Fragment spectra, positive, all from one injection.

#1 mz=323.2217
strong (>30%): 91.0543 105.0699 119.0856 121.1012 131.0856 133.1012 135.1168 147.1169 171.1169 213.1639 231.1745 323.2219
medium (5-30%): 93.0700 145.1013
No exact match. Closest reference: Dihydrotestosterone, CC12CCC3C(CCC4CC(=O)CCC43C)C1CCC2O ([M+H]+ 291.2319), shifted by +31.9898 (+O2). Likely C19H30O4, observed as [M+H]+. The formula is firmer than the structure. RT 9.1 min.
Peak formulas, by exact mass: m/z 91.0543 C7H7+; m/z 93.0700 C7H9+; m/z 105.0699 C8H9+; m/z 119.0856 C9H11+; m/z 121.1012 C9H13+; m/z 131.0856 C10H11+; m/z 135.1168 C10H15+; m/z 145.1013 C11H13+; m/z 147.1169 C11H15+; m/z 171.1169 C13H15+; m/z 213.1639 C16H21+; m/z 323.2219 C19H31O4+ precursor

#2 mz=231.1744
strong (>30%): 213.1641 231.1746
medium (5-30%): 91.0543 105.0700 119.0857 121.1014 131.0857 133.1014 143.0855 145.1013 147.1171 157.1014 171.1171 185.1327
The ion is C16H23O+. (p = 1.00). RT 9.1 min.
Peak formulas, by exact mass: m/z 91.0543 C7H7+; m/z 105.0700 C8H9+; m/z 119.0857 C9H11+; m/z 121.1014 C9H13+; m/z 131.0857 C10H11+; m/z 143.0855 C11H11+; m/z 145.1013 C11H13+; m/z 147.1171 C11H15+; m/z 157.1014 C12H13+; m/z 171.1171 C13H15+; m/z 185.1327 C14H17+; m/z 213.1641 C16H21+; m/z 231.1746 C16H23O+ precursor

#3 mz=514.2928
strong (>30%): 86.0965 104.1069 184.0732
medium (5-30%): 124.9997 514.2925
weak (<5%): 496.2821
Fragments are those of a lysophosphatidylcholine. Mass fits LPC 18:5, C26H44NO7P, as [M+H]+. The chain is known only by its carbons and double bonds. RT 9.2 min.
Peak formulas, by exact mass: m/z 86.0965 C5H12N+; m/z 104.1069 C5H14NO+; m/z 124.9997 C2H6O4P+; m/z 184.0732 C5H15NO4P+; m/z 496.2821 C26H43NO6P+; m/z 514.2925 C26H45NO7P+ precursor

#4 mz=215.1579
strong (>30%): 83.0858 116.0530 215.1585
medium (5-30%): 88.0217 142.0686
C11H23N2S+; most likely C11H22N2S as [M+H]+. No structure assigned. (p = 0.95). RT 9.2 min.
Peak formulas, by exact mass: m/z 83.0858 C6H11+; m/z 88.0217 C3H6NS+; m/z 116.0530 C5H10NS+; m/z 142.0686 C7H12NS+; m/z 215.1585 C11H23N2S+ precursor

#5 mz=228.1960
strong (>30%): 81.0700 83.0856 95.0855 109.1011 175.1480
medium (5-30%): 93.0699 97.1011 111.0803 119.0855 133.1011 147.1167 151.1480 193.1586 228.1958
The ion is C13H26NO2+. Likely class: Fatty Acyls. (p = 1.00). RT 9.2 min.
Peak formulas, by exact mass: m/z 81.0700 C6H9+; m/z 83.0856 C6H11+; m/z 93.0699 C7H9+; m/z 95.0855 C7H11+; m/z 97.1011 C7H13+; m/z 109.1011 C8H13+; m/z 111.0803 C7H11O+; m/z 119.0855 C9H11+; m/z 147.1167 C11H15+; m/z 151.1480 C11H19+; m/z 175.1480 C13H19+; m/z 193.1586 C13H21O+; m/z 228.1958 C13H26NO2+ precursor

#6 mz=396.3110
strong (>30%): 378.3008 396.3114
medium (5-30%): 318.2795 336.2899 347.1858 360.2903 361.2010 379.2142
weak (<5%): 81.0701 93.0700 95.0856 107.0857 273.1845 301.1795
The ion is C23H42NO4+. (p = 1.00). RT 9.2 min.
Peak formulas, by exact mass: m/z 81.0701 C6H9+; m/z 93.0700 C7H9+; m/z 95.0856 C7H11+; m/z 107.0857 C8H11+; m/z 318.2795 C21H36NO+; m/z 336.2899 C21H38NO2+; m/z 360.2903 C23H38NO2+; m/z 378.3008 C23H40NO3+; m/z 396.3114 C23H42NO4+ precursor

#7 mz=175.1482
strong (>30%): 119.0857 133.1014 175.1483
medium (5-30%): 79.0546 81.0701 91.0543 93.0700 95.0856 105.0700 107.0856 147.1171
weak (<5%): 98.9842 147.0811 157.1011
The ion is C13H19+. Possibly formed in the source. (p = 1.00). RT 9.2 min.
Peak formulas, by exact mass: m/z 79.0546 C6H7+; m/z 81.0701 C6H9+; m/z 91.0543 C7H7+; m/z 93.0700 C7H9+; m/z 95.0856 C7H11+; m/z 105.0700 C8H9+; m/z 107.0856 C8H11+; m/z 119.0857 C9H11+; m/z 147.1171 C11H15+; m/z 175.1483 C13H19+ precursor

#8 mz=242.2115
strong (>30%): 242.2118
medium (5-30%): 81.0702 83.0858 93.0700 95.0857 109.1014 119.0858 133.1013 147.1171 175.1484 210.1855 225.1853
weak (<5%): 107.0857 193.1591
The ion is C14H28NO2+. (p = 1.00). RT 9.2 min.
Peak formulas, by exact mass: m/z 81.0702 C6H9+; m/z 83.0858 C6H11+; m/z 93.0700 C7H9+; m/z 95.0857 C7H11+; m/z 107.0857 C8H11+; m/z 109.1014 C8H13+; m/z 119.0858 C9H11+; m/z 147.1171 C11H15+; m/z 175.1484 C13H19+; m/z 193.1591 C13H21O+; m/z 210.1855 C13H24NO+; m/z 225.1853 C14H25O2+; m/z 242.2118 C14H28NO2+ precursor

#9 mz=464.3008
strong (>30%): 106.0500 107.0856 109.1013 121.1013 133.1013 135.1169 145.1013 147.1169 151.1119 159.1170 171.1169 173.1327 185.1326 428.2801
The ion is C26H42NO6+. (p = 1.00). RT 9.2 min.
Peak formulas, by exact mass: m/z 106.0500 C3H8NO3+; m/z 107.0856 C8H11+; m/z 109.1013 C8H13+; m/z 121.1013 C9H13+; m/z 135.1169 C10H15+; m/z 145.1013 C11H13+; m/z 147.1169 C11H15+; m/z 151.1119 C10H15O+; m/z 159.1170 C12H15+; m/z 171.1169 C13H15+; m/z 173.1327 C13H17+; m/z 185.1326 C14H17+; m/z 428.2801 C26H38NO4+

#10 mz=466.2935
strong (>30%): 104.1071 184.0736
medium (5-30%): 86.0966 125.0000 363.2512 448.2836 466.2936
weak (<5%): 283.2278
Lipid: LPC 14:1 (C22H44NO7P, [M+H]+). RT 9.3 min.
Peak formulas, by exact mass: m/z 86.0966 C5H12N+; m/z 104.1071 C5H14NO+; m/z 125.0000 C2H6O4P+; m/z 184.0736 C5H15NO4P+; m/z 448.2836 C22H43NO6P+; m/z 466.2936 C22H45NO7P+ precursor

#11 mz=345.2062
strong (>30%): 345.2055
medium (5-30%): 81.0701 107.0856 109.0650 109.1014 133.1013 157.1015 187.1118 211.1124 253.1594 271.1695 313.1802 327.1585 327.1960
The ion is C21H29O4+. (p = 1.00). RT 9.3 min.
Peak formulas, by exact mass: m/z 81.0701 C6H9+; m/z 107.0856 C8H11+; m/z 109.0650 C7H9O+; m/z 109.1014 C8H13+; m/z 157.1015 C12H13+; m/z 187.1118 C13H15O+; m/z 211.1124 C15H15O+; m/z 253.1594 C18H21O+; m/z 271.1695 C18H23O2+; m/z 313.1802 C20H25O3+; m/z 327.1960 C21H27O3+; m/z 345.2055 C21H29O4+ precursor

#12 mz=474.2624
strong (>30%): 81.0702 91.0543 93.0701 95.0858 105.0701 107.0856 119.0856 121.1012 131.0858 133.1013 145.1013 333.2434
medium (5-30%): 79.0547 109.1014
[M+H]+ of LPE 18:4, C23H40NO7P (rule-based lipid annotation). RT 9.3 min.
Peak formulas, by exact mass: m/z 79.0547 C6H7+; m/z 81.0702 C6H9+; m/z 91.0543 C7H7+; m/z 93.0701 C7H9+; m/z 95.0858 C7H11+; m/z 105.0701 C8H9+; m/z 107.0856 C8H11+; m/z 109.1014 C8H13+; m/z 119.0856 C9H11+; m/z 121.1012 C9H13+; m/z 131.0858 C10H11+; m/z 145.1013 C11H13+; m/z 333.2434 C21H33O3+

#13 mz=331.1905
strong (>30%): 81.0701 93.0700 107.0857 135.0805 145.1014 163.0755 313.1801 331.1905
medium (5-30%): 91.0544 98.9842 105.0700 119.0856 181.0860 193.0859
The ion is C20H27O4+. (p = 1.00). RT 9.3 min.
Peak formulas, by exact mass: m/z 81.0701 C6H9+; m/z 91.0544 C7H7+; m/z 93.0700 C7H9+; m/z 105.0700 C8H9+; m/z 107.0857 C8H11+; m/z 119.0856 C9H11+; m/z 135.0805 C9H11O+; m/z 145.1014 C11H13+; m/z 163.0755 C10H11O2+; m/z 181.0860 C10H13O3+; m/z 193.0859 C11H13O3+; m/z 313.1801 C20H25O3+; m/z 331.1905 C20H27O4+ precursor

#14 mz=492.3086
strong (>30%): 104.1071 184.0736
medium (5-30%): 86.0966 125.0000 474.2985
Level 3: LPC 16:2 | C24H46NO7P | [M+H]+. RT 9.3 min.
Peak formulas, by exact mass: m/z 86.0966 C5H12N+; m/z 104.1071 C5H14NO+; m/z 125.0000 C2H6O4P+; m/z 184.0736 C5H15NO4P+; m/z 474.2985 C24H45NO6P+

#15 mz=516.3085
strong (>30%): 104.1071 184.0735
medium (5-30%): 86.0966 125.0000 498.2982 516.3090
Lipid: LPC 18:4 (C26H46NO7P, [M+H]+). The chain is known only by its carbons and double bonds. RT 9.3 min.
Peak formulas, by exact mass: m/z 86.0966 C5H12N+; m/z 104.1071 C5H14NO+; m/z 125.0000 C2H6O4P+; m/z 184.0735 C5H15NO4P+; m/z 498.2982 C26H45NO6P+; m/z 516.3090 C26H47NO7P+ precursor

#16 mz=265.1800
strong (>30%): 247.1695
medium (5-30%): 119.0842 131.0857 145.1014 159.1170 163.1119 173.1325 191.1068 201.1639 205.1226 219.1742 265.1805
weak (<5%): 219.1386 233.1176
C16H25O3+; most likely C16H24O3 as [M+H]+. No structure assigned. (p = 0.90). RT 9.4 min.
Peak formulas, by exact mass: m/z 131.0857 C10H11+; m/z 145.1014 C11H13+; m/z 159.1170 C12H15+; m/z 163.1119 C11H15O+; m/z 173.1325 C13H17+; m/z 191.1068 C12H15O2+; m/z 201.1639 C15H21+; m/z 205.1226 C13H17O2+; m/z 219.1386 C14H19O2+; m/z 219.1742 C15H23O+; m/z 247.1695 C16H23O2+; m/z 265.1805 C16H25O3+ precursor

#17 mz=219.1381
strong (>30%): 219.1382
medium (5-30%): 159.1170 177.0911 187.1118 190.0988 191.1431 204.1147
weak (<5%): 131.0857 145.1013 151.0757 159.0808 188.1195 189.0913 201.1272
The ion is C14H19O2+. (p = 1.00). RT 9.4 min.
Peak formulas, by exact mass: m/z 131.0857 C10H11+; m/z 145.1013 C11H13+; m/z 151.0757 C9H11O2+; m/z 159.0808 C11H11O+; m/z 159.1170 C12H15+; m/z 177.0911 C11H13O2+; m/z 187.1118 C13H15O+; m/z 188.1195 C13H16O+•; m/z 189.0913 C12H13O2+; m/z 190.0988 C12H14O2+•; m/z 191.1431 C13H19O+; m/z 201.1272 C14H17O+; m/z 204.1147 C13H16O2+•; m/z 219.1382 C14H19O2+ precursor

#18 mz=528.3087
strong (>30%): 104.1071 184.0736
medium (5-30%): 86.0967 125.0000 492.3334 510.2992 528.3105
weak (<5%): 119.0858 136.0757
lysophosphatidylcholine; LPC 19:5; C27H46NO7P; [M+H]+. The chain is known only by its carbons and double bonds. RT 9.4 min.
Peak formulas, by exact mass: m/z 86.0967 C5H12N+; m/z 104.1071 C5H14NO+; m/z 125.0000 C2H6O4P+; m/z 184.0736 C5H15NO4P+; m/z 510.2992 C27H45NO6P+; m/z 528.3105 C27H47NO7P+ precursor

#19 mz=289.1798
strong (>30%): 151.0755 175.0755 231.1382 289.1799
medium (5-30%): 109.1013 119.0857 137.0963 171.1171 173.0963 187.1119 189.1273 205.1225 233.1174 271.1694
The ion is C18H25O3+. Possibly formed in the source. (p = 1.00). RT 9.4 min.
Peak formulas, by exact mass: m/z 109.1013 C8H13+; m/z 119.0857 C9H11+; m/z 137.0963 C9H13O+; m/z 151.0755 C9H11O2+; m/z 171.1171 C13H15+; m/z 173.0963 C12H13O+; m/z 175.0755 C11H11O2+; m/z 187.1119 C13H15O+; m/z 189.1273 C13H17O+; m/z 205.1225 C13H17O2+; m/z 231.1382 C15H19O2+; m/z 233.1174 C14H17O3+; m/z 271.1694 C18H23O2+; m/z 289.1799 C18H25O3+ precursor

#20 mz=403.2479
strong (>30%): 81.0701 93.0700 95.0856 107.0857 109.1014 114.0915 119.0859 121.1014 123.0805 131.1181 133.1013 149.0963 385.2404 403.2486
The ion is C24H35O5+. (p = 1.00). RT 9.4 min.
Peak formulas, by exact mass: m/z 81.0701 C6H9+; m/z 93.0700 C7H9+; m/z 95.0856 C7H11+; m/z 107.0857 C8H11+; m/z 109.1014 C8H13+; m/z 119.0859 C9H11+; m/z 121.1014 C9H13+; m/z 123.0805 C8H11O+; m/z 149.0963 C10H13O+; m/z 403.2486 C24H35O5+ precursor

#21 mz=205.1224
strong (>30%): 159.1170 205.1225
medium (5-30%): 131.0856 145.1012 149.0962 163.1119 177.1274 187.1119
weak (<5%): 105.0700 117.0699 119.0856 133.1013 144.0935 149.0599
The ion is C13H17O2+. (p = 1.00). RT 9.4 min.
Peak formulas, by exact mass: m/z 105.0700 C8H9+; m/z 117.0699 C9H9+; m/z 119.0856 C9H11+; m/z 131.0856 C10H11+; m/z 145.1012 C11H13+; m/z 149.0599 C9H9O2+; m/z 149.0962 C10H13O+; m/z 159.1170 C12H15+; m/z 163.1119 C11H15O+; m/z 177.1274 C12H17O+; m/z 187.1119 C13H15O+; m/z 205.1225 C13H17O2+ precursor

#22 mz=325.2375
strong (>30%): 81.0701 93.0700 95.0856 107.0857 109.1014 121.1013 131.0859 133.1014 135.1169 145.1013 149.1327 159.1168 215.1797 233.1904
The ion is C19H33O4+. (p = 1.00). RT 9.5 min.
Peak formulas, by exact mass: m/z 81.0701 C6H9+; m/z 93.0700 C7H9+; m/z 95.0856 C7H11+; m/z 107.0857 C8H11+; m/z 109.1014 C8H13+; m/z 121.1013 C9H13+; m/z 131.0859 C10H11+; m/z 135.1169 C10H15+; m/z 145.1013 C11H13+; m/z 149.1327 C11H17+; m/z 159.1168 C12H15+; m/z 215.1797 C16H23+; m/z 233.1904 C16H25O+

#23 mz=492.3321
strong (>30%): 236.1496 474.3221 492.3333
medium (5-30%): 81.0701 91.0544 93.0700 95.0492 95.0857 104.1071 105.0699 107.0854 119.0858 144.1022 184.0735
Fragments are those of a lyso-DGTS or lyso-DGTA betaine lipid. Mass fits LDGTS 18:5, C28H45NO6, as [M+H]+. RT 9.5 min.
Peak formulas, by exact mass: m/z 81.0701 C6H9+; m/z 91.0544 C7H7+; m/z 93.0700 C7H9+; m/z 95.0492 C6H7O+; m/z 95.0857 C7H11+; m/z 105.0699 C8H9+; m/z 107.0854 C8H11+; m/z 119.0858 C9H11+; m/z 144.1022 C7H14NO2+; m/z 236.1496 C10H22NO5+; m/z 474.3221 C28H44NO5+; m/z 492.3333 C28H46NO6+ precursor

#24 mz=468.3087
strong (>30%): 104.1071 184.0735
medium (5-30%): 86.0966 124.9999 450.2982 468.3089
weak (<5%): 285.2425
LPC 14:0, C22H46NO7P, [M+H]+; lysophosphatidylcholine by its class-specific fragments. Branching and the place of the chain on the backbone are not determined. RT 9.5 min.
Peak formulas, by exact mass: m/z 86.0966 C5H12N+; m/z 104.1071 C5H14NO+; m/z 124.9999 C2H6O4P+; m/z 184.0735 C5H15NO4P+; m/z 450.2982 C22H45NO6P+; m/z 468.3089 C22H47NO7P+ precursor

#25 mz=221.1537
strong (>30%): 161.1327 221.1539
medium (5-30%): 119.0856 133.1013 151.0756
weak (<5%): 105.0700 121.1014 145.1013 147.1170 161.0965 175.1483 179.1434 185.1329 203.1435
The ion is C14H21O2+. (p = 1.00). RT 9.5 min.
Peak formulas, by exact mass: m/z 105.0700 C8H9+; m/z 119.0856 C9H11+; m/z 121.1014 C9H13+; m/z 145.1013 C11H13+; m/z 147.1170 C11H15+; m/z 151.0756 C9H11O2+; m/z 161.0965 C11H13O+; m/z 161.1327 C12H17+; m/z 175.1483 C13H19+; m/z 179.1434 C12H19O+; m/z 185.1329 C14H17+; m/z 203.1435 C14H19O+; m/z 221.1539 C14H21O2+ precursor

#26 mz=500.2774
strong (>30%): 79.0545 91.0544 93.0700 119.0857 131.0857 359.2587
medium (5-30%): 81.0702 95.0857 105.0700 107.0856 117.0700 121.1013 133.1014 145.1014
LPE 20:5, C25H42NO7P, [M+H]+; lysophosphatidylethanolamine by its class-specific fragments. RT 9.6 min.
Peak formulas, by exact mass: m/z 79.0545 C6H7+; m/z 81.0702 C6H9+; m/z 91.0544 C7H7+; m/z 93.0700 C7H9+; m/z 95.0857 C7H11+; m/z 105.0700 C8H9+; m/z 107.0856 C8H11+; m/z 117.0700 C9H9+; m/z 119.0857 C9H11+; m/z 121.1013 C9H13+; m/z 131.0857 C10H11+; m/z 145.1014 C11H13+; m/z 359.2587 C23H35O3+

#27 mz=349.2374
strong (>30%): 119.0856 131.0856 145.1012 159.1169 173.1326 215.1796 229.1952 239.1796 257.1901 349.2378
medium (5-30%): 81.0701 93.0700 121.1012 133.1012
The ion is C21H33O4+. (p = 1.00). RT 9.6 min.
Peak formulas, by exact mass: m/z 81.0701 C6H9+; m/z 93.0700 C7H9+; m/z 119.0856 C9H11+; m/z 121.1012 C9H13+; m/z 131.0856 C10H11+; m/z 145.1012 C11H13+; m/z 159.1169 C12H15+; m/z 173.1326 C13H17+; m/z 215.1796 C16H23+; m/z 229.1952 C17H25+; m/z 239.1796 C18H23+; m/z 257.1901 C18H25O+; m/z 349.2378 C21H33O4+ precursor

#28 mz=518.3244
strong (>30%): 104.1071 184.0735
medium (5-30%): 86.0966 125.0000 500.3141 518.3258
LPC 18:3, C26H48NO7P, [M+H]+; lysophosphatidylcholine by its class-specific fragments. The chain is known only by its carbons and double bonds. RT 9.6 min.
Peak formulas, by exact mass: m/z 86.0966 C5H12N+; m/z 104.1071 C5H14NO+; m/z 125.0000 C2H6O4P+; m/z 184.0735 C5H15NO4P+; m/z 500.3141 C26H47NO6P+; m/z 518.3258 C26H49NO7P+ precursor

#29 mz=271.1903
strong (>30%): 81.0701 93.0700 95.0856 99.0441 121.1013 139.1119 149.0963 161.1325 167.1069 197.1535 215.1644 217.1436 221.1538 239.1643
The ion is C15H27O4+. (p = 0.98). RT 9.6 min.
Peak formulas, by exact mass: m/z 81.0701 C6H9+; m/z 93.0700 C7H9+; m/z 95.0856 C7H11+; m/z 99.0441 C5H7O2+; m/z 121.1013 C9H13+; m/z 139.1119 C9H15O+; m/z 149.0963 C10H13O+; m/z 161.1325 C12H17+; m/z 167.1069 C10H15O2+; m/z 197.1535 C12H21O2+; m/z 215.1644 C12H23O3+; m/z 217.1436 C11H21O4+; m/z 221.1538 C14H21O2+; m/z 239.1643 C14H23O3+

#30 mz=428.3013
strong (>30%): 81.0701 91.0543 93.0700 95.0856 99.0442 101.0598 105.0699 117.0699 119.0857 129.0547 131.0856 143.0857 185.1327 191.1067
C23H42NO6+; most likely C23H38O6 as [M+NH4]+. No structure assigned. (p = 0.93). RT 9.7 min.
Peak formulas, by exact mass: m/z 81.0701 C6H9+; m/z 91.0543 C7H7+; m/z 93.0700 C7H9+; m/z 95.0856 C7H11+; m/z 99.0442 C5H7O2+; m/z 101.0598 C5H9O2+; m/z 105.0699 C8H9+; m/z 117.0699 C9H9+; m/z 119.0857 C9H11+; m/z 129.0547 C6H9O3+; m/z 131.0856 C10H11+; m/z 143.0857 C11H11+; m/z 185.1327 C14H17+; m/z 191.1067 C12H15O2+

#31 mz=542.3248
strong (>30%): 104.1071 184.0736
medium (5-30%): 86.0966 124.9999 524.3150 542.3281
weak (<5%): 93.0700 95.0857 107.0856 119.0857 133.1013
Level 3: LPC 20:5 | C28H48NO7P | [M+H]+. RT 9.7 min.
Peak formulas, by exact mass: m/z 86.0966 C5H12N+; m/z 104.1071 C5H14NO+; m/z 124.9999 C2H6O4P+; m/z 184.0736 C5H15NO4P+; m/z 524.3150 C28H47NO6P+; m/z 542.3281 C28H49NO7P+ precursor

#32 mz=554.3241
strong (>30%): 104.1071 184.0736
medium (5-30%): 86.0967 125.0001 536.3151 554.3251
Level 3: LPC 21:6 | C29H48NO7P | [M+H]+. RT 9.7 min.
Peak formulas, by exact mass: m/z 86.0967 C5H12N+; m/z 104.1071 C5H14NO+; m/z 125.0001 C2H6O4P+; m/z 184.0736 C5H15NO4P+; m/z 536.3151 C29H47NO6P+; m/z 554.3251 C29H49NO7P+ precursor

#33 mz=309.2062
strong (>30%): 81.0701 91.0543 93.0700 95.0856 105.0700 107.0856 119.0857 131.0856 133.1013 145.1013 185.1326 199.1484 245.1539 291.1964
The ion is C18H29O4+. (p = 0.99). RT 9.7 min.
Peak formulas, by exact mass: m/z 81.0701 C6H9+; m/z 91.0543 C7H7+; m/z 93.0700 C7H9+; m/z 95.0856 C7H11+; m/z 105.0700 C8H9+; m/z 107.0856 C8H11+; m/z 119.0857 C9H11+; m/z 131.0856 C10H11+; m/z 145.1013 C11H13+; m/z 199.1484 C15H19+; m/z 245.1539 C16H21O2+; m/z 291.1964 C18H27O3+
Structure candidates for C18H28O4 [M+H]+, most likely first: COC(=O)CCCC=CCC=CCC=CCCCC(=O)OC (in silico) (0.16); methyl 15-methoxy-8-oxohexadeca-9,11,13-trienoate, COC(=O)CCCCCCC(=O)C=CC=CC=CC(C)OC (0.06); methyl 14-methoxy-7-oxohexadeca-8,10,12-trienoate, CCC(C=CC=CC=CC(=O)CCCCCC(=O)OC)OC (0.05); something else (0.73)

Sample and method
Source given for the study: Ocean Environmental Samples
Instrument: Q Exactive
Method: Q Exactive
Study: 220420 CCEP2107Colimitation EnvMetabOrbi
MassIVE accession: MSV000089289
